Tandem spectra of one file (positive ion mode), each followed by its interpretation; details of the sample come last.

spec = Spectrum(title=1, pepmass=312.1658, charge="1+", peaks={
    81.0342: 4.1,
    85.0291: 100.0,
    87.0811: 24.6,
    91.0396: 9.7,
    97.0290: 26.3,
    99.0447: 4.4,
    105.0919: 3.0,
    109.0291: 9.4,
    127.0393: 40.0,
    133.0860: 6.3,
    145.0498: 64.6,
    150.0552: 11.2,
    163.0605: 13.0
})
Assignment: Ion C12H26NO8+, likely [M+NH4]+ of C12H22O8; structure open. Estimated probability 1.00. RT = 2.9 min.
Annotated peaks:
  81.0342 = C5H5O+
  85.0291 = C4H5O2+
  87.0811 = C5H11O+
  91.0396 = C3H7O3+
  97.0290 = C5H5O2+
  99.0447 = C5H7O2+
  109.0291 = C6H5O2+
  127.0393 = C6H7O3+
  133.0860 = C6H13O3+
  145.0498 = C6H9O4+
  150.0552 = C8H8NO2+
  163.0605 = C6H11O5+

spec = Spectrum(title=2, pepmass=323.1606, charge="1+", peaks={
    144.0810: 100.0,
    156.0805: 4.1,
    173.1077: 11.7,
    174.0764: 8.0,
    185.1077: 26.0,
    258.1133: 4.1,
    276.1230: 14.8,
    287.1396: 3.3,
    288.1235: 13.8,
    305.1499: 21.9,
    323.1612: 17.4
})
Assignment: Ion C16H23N2O5+, likely [M+H]+ of C16H22N2O5; structure open. Estimated probability 0.97. RT = 3.0 min.
Candidates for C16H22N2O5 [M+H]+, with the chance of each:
  OCC1OC(O)C(NCCc2c[nH]c3ccccc23)C(O)C1O (in silico) 0.07
  NCCc1cn(C2OC(CO)C(O)C(O)C2O)c2ccccc12 0.06
  OCC1OC(NCCc2c[nH]c3ccccc23)C(O)C(O)C1O (in silico) 0.03
  something else 0.84
Annotated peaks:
  144.0810 = C10H10N+
  156.0805 = C11H10N+
  173.1077 = C11H13N2+
  174.0764 = C7H12NO4+
  185.1077 = C12H13N2+
  258.1133 = C15H16NO3+ (loss of CH7NO2)
  276.1230 = C15H18NO4+ (loss of CH5NO)
  288.1235 = C16H18NO4+ (loss of H2O + NH3)
  305.1499 = C16H21N2O4+ (loss of H2O)
  323.1612 = C16H23N2O5+ precursor

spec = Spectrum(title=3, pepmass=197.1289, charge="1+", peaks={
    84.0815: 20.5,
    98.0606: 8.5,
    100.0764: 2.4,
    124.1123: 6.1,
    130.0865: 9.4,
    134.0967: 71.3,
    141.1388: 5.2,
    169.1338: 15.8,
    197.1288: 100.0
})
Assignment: The ion is C10H17N2O2+. Likely class: Carboxylic acids and derivatives. Estimated probability 1.00. RT = 3.0 min.
Annotated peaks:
  84.0815 = C5H10N+
  98.0606 = C5H8NO+ (loss of C5H9NO)
  124.1123 = C8H14N+ (loss of C2H3NO2)
  130.0865 = C6H12NO2+ (loss of C4H5N)
  134.0967 = C9H12N+ (loss of CH5NO2)
  141.1388 = C8H17N2+ (loss of C2O2)
  169.1338 = C9H17N2O+ (loss of CO)
  197.1288 = C10H17N2O2+ precursor

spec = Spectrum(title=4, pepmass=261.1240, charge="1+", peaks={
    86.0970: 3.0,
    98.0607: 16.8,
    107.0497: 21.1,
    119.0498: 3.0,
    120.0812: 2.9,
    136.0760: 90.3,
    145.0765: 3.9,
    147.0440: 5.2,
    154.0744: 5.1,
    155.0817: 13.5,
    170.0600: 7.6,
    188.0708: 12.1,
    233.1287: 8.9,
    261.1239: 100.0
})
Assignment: Level 3: C14H16N2O3 | [M+H]+ | cyclo(tyrosyl-prolyl) or isomer | O=C1C(Cc2ccc(O)cc2)N=C(O)C2CCCN12. Class: Organic acids and derivatives > Carboxylic acids and derivatives. RT = 3.0 min.
Annotated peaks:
  98.0607 = C5H8NO+
  107.0497 = C7H7O+
  119.0498 = C8H7O+
  136.0760 = C8H10NO+
  147.0440 = C9H7O2+
  155.0817 = C7H11N2O2+
  233.1287 = C13H17N2O2+ (loss of CO)
  261.1239 = C14H17N2O3+ precursor

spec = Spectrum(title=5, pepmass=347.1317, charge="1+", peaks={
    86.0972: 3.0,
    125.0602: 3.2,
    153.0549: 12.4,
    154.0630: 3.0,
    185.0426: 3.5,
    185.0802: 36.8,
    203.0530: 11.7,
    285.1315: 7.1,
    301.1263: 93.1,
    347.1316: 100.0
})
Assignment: Ion C13H24NaO9+, likely [M+Na]+ of C13H24O9; structure open. This ion alone may not settle the call. Estimated probability 0.92. RT = 3.1 min.
Annotated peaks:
  153.0549 = C8H9O3+
  203.0530 = C6H12NaO6+
  285.1315 = C12H22NaO6+ (loss of CH2O3)
  301.1263 = C12H22NaO7+ (loss of CH2O2)
  347.1316 = C13H24NaO9+ precursor

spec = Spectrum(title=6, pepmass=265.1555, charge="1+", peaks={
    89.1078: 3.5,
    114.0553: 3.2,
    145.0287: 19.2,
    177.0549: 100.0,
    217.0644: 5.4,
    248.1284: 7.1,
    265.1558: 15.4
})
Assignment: Feruloylputrescine, COc1cc(C=CC(=O)NCCCCN)ccc1O; C14H20N2O3, [M+H]+. No standard was run. Likely class: Cinnamic acids and derivatives. Estimated probability 0.98. RT = 3.1 min.
Candidates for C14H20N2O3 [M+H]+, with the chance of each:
  Feruloylputrescine, COc1cc(C=CC(=O)NCCCCN)ccc1O 0.98
  something else 0.02
Annotated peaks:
  145.0287 = C9H5O2+
  177.0549 = C10H9O3+ feruloyl acylium
  248.1284 = C14H18NO3+ (loss of NH3)
  265.1558 = C14H21N2O3+ precursor

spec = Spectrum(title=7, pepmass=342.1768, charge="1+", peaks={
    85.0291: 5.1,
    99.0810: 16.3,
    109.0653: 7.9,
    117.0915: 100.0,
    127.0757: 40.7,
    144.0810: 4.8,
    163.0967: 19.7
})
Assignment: Ion C13H28NO9+, likely [M+NH4]+ of C13H24O9; structure open. Likely class: Fatty Acyls. Estimated probability 0.99. RT = 3.1 min.
Annotated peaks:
  85.0291 = C4H5O2+
  99.0810 = C6H11O+
  109.0653 = C7H9O+
  117.0915 = C6H13O2+
  127.0757 = C7H11O2+
  163.0967 = C7H15O4+

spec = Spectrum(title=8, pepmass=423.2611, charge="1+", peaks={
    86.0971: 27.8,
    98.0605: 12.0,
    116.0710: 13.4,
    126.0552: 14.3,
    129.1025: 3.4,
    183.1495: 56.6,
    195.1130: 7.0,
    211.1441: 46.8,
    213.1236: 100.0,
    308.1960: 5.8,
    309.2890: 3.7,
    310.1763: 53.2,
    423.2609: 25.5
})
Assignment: Ion C21H35N4O5+, likely [M+H]+ of C21H34N4O5; structure open. Likely class: Polypeptides. Estimated probability 1.00. RT = 3.2 min.
Candidates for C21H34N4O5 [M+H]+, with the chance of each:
  CC(C)CC(N)C(=O)N1CCCC1C(=O)N1CCCC1C(=O)N1CCCC1C(=O)O (in silico) 0.12
  CCC(C)C(N)C(=O)N1CCCC1C(=O)N1CCCC1C(=O)N1CCCC1C(=O)O (in silico) 0.09
  something else 0.79
Annotated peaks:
  86.0971 = C5H12N+
  98.0605 = C5H8NO+
  116.0710 = C5H10NO2+
  126.0552 = C6H8NO2+
  183.1495 = C10H19N2O+
  195.1130 = C10H15N2O2+
  211.1441 = C11H19N2O2+
  213.1236 = C10H17N2O3+
  310.1763 = C15H24N3O4+
  423.2609 = C21H35N4O5+ precursor

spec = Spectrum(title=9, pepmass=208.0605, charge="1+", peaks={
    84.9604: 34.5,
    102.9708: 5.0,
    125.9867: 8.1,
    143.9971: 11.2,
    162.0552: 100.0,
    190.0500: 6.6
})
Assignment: Ion C10H10NO4+, likely [M+H]+ of C10H9NO4; structure open. Likely class: Indoles and derivatives. Estimated probability 0.95. RT = 3.2 min.
Candidates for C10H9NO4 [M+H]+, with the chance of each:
  2-(6-hydroxy-2-oxo-1,3-dihydroindol-3-yl)acetic acid, O=C(O)CC1C(=O)Nc2cc(O)ccc21 0.09
  2-(7-hydroxy-2-oxo-1,3-dihydroindol-3-yl)acetic acid, O=C(O)CC1C(=O)Nc2c(O)cccc21 0.06
  2-(5-hydroxy-2-oxo-1,3-dihydroindol-3-yl)acetic acid, O=C(O)CC1C(=O)Nc2ccc(O)cc21 (in silico) 0.04
  2-(5,6-dihydroxy-1H-indol-3-yl)acetic acid, O=C(O)Cc1c[nH]c2cc(O)c(O)cc12 0.03
  something else 0.78
Annotated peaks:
  162.0552 = C9H8NO2+ (loss of CH2O2)
  190.0500 = C10H8NO3+ (loss of H2O)

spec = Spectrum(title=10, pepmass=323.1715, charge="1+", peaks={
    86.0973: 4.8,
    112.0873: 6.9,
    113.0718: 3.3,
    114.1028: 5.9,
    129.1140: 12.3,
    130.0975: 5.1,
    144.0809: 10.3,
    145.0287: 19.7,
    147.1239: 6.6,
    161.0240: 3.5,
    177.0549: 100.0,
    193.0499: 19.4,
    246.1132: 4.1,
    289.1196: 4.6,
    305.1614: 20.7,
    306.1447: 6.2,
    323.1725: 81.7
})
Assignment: Ion C15H23N4O4+, likely [M+H]+ of C15H22N4O4; structure open. Likely class: Cinnamic acids and derivatives. Estimated probability 0.90. RT = 3.2 min.
Annotated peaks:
  86.0973 = C5H12N+
  112.0873 = C5H10N3+
  114.1028 = C5H12N3+
  129.1140 = C5H13N4+
  130.0975 = C5H12N3O+
  144.0809 = C10H10N+
  145.0287 = C9H5O2+
  147.1239 = C5H15N4O+
  177.0549 = C10H9O3+
  193.0499 = C10H9O4+
  246.1132 = C14H16NO3+ (loss of CH7N3O)
  305.1614 = C15H21N4O3+ (loss of H2O)
  306.1447 = C15H20N3O4+ (loss of NH3)
  323.1725 = C15H23N4O4+ precursor

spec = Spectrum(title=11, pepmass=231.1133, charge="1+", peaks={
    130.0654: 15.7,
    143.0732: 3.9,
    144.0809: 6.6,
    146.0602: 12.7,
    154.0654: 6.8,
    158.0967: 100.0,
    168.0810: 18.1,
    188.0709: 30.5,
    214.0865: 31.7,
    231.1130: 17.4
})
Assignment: Tetrahydroharman-3-carboxylic acid, C13H14N2O2, [M+H]+, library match (level 2). SMILES CC1NC(C(=O)O)Cc2c1[nH]c1ccccc21 Isomers are not excluded. Class: Alkaloids and derivatives > Harmala alkaloids. RT = 3.3 min.
Annotated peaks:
  130.0654 = C9H8N+ indolylmethyl (quinolinium)
  144.0809 = C10H10N+ (loss of C3H5NO2)
  146.0602 = C9H8NO+ (loss of C4H7NO)
  154.0654 = C11H8N+ (loss of C2H7NO2)
  158.0967 = C11H12N+ (loss of C2H3NO2)
  168.0810 = C12H10N+ (loss of CH5NO2)
  188.0709 = C11H10NO2+ (loss of C2H5N)
  214.0865 = C13H12NO2+ (loss of NH3)
  231.1130 = C13H15N2O2+ precursor

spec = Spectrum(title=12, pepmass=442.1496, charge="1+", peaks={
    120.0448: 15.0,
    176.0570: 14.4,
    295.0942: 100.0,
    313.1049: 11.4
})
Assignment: folic acid, Nc1nc(=O)c2nc(CNc3ccc(C(=O)NC(CCC(=O)O)C(=O)O)cc3)cnc2[nH]1; C19H19N7O6, [M+H]+. No standard was run. Likely class: Carboxylic acids and derivatives. Estimated probability 0.98. RT = 3.3 min.
Candidates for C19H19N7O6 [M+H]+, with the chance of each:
  folic acid, Nc1nc(=O)c2nc(CNc3ccc(C(=O)NC(CCC(=O)O)C(=O)O)cc3)cnc2[nH]1 0.98
  something else 0.02
Annotated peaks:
  120.0448 = C7H6NO+
  176.0570 = C7H6N5O+
  313.1049 = C14H13N6O3+

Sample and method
Species: Mus musculus
MS platform: Q Exactive
Run details: method: C18 reverse phase, positive ESI, Q Exactive; material: feces; extract: methanol-water (4:1); health: healthy
Data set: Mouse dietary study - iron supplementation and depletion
